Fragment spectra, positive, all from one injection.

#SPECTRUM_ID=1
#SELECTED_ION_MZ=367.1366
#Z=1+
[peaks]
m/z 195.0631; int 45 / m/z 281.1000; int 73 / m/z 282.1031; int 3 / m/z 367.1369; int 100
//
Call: Ion formula C16H24NaO8+; adduct and structure open. (p = 0.97). Eluted at 12.8 min.

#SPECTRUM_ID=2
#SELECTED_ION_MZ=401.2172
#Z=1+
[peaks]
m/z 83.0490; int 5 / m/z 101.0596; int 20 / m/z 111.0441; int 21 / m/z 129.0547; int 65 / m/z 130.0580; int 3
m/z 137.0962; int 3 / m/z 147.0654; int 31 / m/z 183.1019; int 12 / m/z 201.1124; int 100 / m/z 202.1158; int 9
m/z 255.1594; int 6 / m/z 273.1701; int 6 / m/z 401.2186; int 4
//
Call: Ion formula C20H33O8+; adduct and structure open. (p = 1.00). Eluted at 12.5 min.

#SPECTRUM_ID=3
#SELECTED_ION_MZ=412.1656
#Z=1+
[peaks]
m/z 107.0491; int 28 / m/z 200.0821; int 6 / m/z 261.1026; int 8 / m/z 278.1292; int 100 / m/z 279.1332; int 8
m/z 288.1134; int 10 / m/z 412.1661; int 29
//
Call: [M+H]+, C25H21N3O3, OC(Cc1ccc(O)cc1)=Nc1ncc(-c2ccc(O)cc2)nc1Cc1ccccc1, Coelenteramide [level 2]. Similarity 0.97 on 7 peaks. Eluted at 12.9 min.

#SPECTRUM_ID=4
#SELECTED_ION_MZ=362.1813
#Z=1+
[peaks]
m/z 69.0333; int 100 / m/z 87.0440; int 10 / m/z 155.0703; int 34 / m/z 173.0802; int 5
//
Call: Likely formula C16H24O8 ([M+NH4]+, ion C16H28NO8+). (p = 0.98). Eluted at 12.7 min.
Ranked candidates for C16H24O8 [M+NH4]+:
- CC1CC(=O)OC(C)CC(=O)OC(C)CC(=O)OC(C)CC(=O)O1 0.48
- CC=CC(=O)OC(C)CC(=O)OC(C)CC(=O)OC(C)CC(=O)O (in silico) 0.03
- none of these 0.49

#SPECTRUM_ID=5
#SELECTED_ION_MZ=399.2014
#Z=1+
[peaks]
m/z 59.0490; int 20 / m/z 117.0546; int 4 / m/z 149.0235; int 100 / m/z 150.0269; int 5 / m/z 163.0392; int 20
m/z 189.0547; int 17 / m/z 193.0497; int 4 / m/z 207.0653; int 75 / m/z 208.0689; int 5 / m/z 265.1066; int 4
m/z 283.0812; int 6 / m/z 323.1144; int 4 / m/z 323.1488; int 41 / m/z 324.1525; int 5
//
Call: Likely formula C20H30O8 ([M+H]+, ion C20H31O8+). Likely class: Benzene and substituted derivatives. (p = 0.94). Eluted at 12.4 min.
Ranked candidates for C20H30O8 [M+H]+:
- bis[2-(2-hydroxypropoxy)propyl] benzene-1,4-dicarboxylate, CC(O)COC(C)COC(=O)c1ccc(C(=O)OCC(C)OCC(C)O)cc1 0.21
- CC(O)COCC(C)OC(=O)c1ccc(C(=O)OC(C)COCC(C)O)cc1 0.08
- bis[3-(3-hydroxypropoxy)propyl] benzene-1,4-dicarboxylate, O=C(OCCCOCCCO)c1ccc(C(=O)OCCCOCCCO)cc1 0.06
- bis[3-(3-hydroxypropoxy)propyl] benzene-1,3-dicarboxylate, O=C(OCCCOCCCO)c1cccc(C(=O)OCCCOCCCO)c1 0.05
- none of these 0.60

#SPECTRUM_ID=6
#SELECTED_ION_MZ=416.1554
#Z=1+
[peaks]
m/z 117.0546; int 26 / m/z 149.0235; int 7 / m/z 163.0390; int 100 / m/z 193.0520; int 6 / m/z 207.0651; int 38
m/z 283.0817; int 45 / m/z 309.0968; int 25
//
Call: Likely formula C18H22O10 ([M+NH4]+, ion C18H26NO10+). (p = 0.99). Eluted at 12.5 min.

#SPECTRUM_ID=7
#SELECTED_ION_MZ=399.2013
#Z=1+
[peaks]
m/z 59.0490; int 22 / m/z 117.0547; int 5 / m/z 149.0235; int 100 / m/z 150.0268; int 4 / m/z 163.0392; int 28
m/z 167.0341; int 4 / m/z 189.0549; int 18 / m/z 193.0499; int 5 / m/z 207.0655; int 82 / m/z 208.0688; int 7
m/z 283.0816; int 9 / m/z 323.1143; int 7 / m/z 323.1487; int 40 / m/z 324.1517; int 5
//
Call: Likely formula C20H30O8 ([M+H]+, ion C20H31O8+). Likely class: Benzene and substituted derivatives. (p = 0.94). Eluted at 12.4 min.
Ranked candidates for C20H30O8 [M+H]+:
- bis[2-(2-hydroxypropoxy)propyl] benzene-1,4-dicarboxylate, CC(O)COC(C)COC(=O)c1ccc(C(=O)OCC(C)OCC(C)O)cc1 0.21
- CC(O)COCC(C)OC(=O)c1ccc(C(=O)OC(C)COCC(C)O)cc1 0.08
- bis[3-(3-hydroxypropoxy)propyl] benzene-1,4-dicarboxylate, O=C(OCCCOCCCO)c1ccc(C(=O)OCCCOCCCO)cc1 0.06
- bis[3-(3-hydroxypropoxy)propyl] benzene-1,3-dicarboxylate, O=C(OCCCOCCCO)c1cccc(C(=O)OCCCOCCCO)c1 0.05
- none of these 0.60

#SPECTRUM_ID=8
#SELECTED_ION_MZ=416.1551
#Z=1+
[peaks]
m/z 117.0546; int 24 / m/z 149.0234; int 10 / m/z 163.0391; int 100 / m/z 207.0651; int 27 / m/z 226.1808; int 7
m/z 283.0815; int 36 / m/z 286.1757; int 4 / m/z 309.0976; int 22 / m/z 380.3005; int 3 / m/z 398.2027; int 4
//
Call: Likely formula C18H22O10 ([M+NH4]+, ion C18H26NO10+). (p = 0.98). Eluted at 12.4 min.

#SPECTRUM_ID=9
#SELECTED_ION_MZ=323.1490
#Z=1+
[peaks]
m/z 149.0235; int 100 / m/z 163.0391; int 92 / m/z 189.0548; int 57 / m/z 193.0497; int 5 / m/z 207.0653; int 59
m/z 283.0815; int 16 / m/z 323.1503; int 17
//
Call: Ion formula C17H23O6+; adduct and structure open. Likely class: Benzene and substituted derivatives. (p = 0.93). Eluted at 12.4 min.

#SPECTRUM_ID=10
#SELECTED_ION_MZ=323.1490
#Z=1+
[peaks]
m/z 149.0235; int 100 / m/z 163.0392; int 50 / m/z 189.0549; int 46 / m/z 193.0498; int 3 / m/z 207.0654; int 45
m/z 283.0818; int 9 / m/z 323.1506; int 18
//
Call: Ion formula C17H23O6+; adduct and structure open. (p = 0.93). Eluted at 12.3 min.

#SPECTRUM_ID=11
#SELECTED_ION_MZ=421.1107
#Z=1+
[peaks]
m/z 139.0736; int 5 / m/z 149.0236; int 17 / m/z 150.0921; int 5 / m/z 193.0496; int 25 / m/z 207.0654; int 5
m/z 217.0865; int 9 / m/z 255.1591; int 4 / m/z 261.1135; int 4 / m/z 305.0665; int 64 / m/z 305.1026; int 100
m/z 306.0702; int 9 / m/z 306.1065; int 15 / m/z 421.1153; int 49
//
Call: Likely formula C18H22O10 ([M+Na]+, ion C18H22NaO10+). Another ion of the same compound would help confirm this. (p = 0.92). Eluted at 12.5 min.

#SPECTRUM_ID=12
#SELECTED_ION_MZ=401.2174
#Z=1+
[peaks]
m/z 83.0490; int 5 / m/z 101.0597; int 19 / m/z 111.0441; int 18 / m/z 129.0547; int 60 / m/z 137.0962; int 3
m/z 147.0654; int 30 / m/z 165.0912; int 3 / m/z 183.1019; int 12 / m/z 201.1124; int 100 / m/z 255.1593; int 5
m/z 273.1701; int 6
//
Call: Ion formula C20H33O8+; adduct and structure open. Likely class: Carboxylic acids and derivatives. (p = 1.00). Eluted at 12.7 min.

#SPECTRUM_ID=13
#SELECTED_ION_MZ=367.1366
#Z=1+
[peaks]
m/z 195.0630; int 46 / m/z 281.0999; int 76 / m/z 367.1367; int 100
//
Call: Ion formula C16H24NaO8+; adduct and structure open. (p = 0.97). Eluted at 12.8 min.

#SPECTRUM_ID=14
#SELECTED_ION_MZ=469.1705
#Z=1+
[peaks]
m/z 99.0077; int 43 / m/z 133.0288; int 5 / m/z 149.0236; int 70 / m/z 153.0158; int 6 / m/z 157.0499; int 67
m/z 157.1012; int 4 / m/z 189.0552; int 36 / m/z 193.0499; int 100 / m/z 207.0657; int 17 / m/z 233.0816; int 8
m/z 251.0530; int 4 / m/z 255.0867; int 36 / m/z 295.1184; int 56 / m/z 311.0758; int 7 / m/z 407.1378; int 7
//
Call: Likely formula C22H28O11 ([M+H]+, ion C22H29O11+). (p = 0.85). Eluted at 12.4 min.

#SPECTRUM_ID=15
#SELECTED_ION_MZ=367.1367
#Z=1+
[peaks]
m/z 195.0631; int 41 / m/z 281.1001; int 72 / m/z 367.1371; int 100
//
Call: Ion formula C16H24NaO8+; adduct and structure open. (p = 0.97). Eluted at 12.6 min.

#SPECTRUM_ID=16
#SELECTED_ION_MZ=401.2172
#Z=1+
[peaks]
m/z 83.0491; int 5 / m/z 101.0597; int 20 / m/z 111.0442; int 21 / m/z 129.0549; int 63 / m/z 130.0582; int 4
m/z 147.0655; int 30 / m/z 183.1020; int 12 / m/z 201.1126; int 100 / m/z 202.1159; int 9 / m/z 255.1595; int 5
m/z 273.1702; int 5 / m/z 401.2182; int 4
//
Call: Ion formula C20H33O8+; adduct and structure open. Likely class: Carboxylic acids and derivatives. (p = 1.00). Eluted at 12.6 min.

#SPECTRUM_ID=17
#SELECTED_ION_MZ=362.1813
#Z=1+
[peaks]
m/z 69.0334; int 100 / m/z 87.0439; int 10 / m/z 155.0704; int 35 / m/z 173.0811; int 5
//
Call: Likely formula C16H24O8 ([M+NH4]+, ion C16H28NO8+). (p = 0.99). Eluted at 12.6 min.
Ranked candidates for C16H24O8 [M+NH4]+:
- CC1CC(=O)OC(C)CC(=O)OC(C)CC(=O)OC(C)CC(=O)O1 0.48
- CC=CC(=O)OC(C)CC(=O)OC(C)CC(=O)OC(C)CC(=O)O (in silico) 0.03
- none of these 0.49

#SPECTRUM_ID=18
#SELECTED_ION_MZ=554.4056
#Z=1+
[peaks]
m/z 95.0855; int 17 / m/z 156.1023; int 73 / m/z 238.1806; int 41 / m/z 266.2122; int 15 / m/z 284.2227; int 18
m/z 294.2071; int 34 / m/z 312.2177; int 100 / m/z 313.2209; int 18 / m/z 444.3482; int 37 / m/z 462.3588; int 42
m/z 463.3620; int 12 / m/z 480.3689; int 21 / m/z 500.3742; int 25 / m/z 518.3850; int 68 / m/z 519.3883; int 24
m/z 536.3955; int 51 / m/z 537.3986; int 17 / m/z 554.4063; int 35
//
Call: Ion formula C31H56NO7+; adduct and structure open. (p = 0.91). Eluted at 12.4 min.

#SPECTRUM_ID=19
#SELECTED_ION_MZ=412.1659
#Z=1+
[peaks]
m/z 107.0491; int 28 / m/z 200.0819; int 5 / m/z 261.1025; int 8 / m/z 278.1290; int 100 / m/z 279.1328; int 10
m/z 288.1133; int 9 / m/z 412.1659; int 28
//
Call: [M+H]+ of Coelenteramide (C25H21N3O3); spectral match. OC(Cc1ccc(O)cc1)=Nc1ncc(-c2ccc(O)cc2)nc1Cc1ccccc1 Regioisomers cannot be ruled out by MS2. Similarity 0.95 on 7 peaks. Eluted at 12.7 min.

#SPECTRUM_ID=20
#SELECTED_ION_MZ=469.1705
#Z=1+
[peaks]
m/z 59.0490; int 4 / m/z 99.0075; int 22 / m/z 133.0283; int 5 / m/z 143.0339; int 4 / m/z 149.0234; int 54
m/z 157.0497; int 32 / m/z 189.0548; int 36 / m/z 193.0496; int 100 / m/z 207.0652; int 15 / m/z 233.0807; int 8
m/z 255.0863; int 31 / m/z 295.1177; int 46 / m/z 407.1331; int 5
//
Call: Ion formula C22H29O11+; adduct and structure open. (p = 0.92). Eluted at 12.3 min.

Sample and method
Source given for the study: environmental samples
Acquired on: Q Exactive
Preparation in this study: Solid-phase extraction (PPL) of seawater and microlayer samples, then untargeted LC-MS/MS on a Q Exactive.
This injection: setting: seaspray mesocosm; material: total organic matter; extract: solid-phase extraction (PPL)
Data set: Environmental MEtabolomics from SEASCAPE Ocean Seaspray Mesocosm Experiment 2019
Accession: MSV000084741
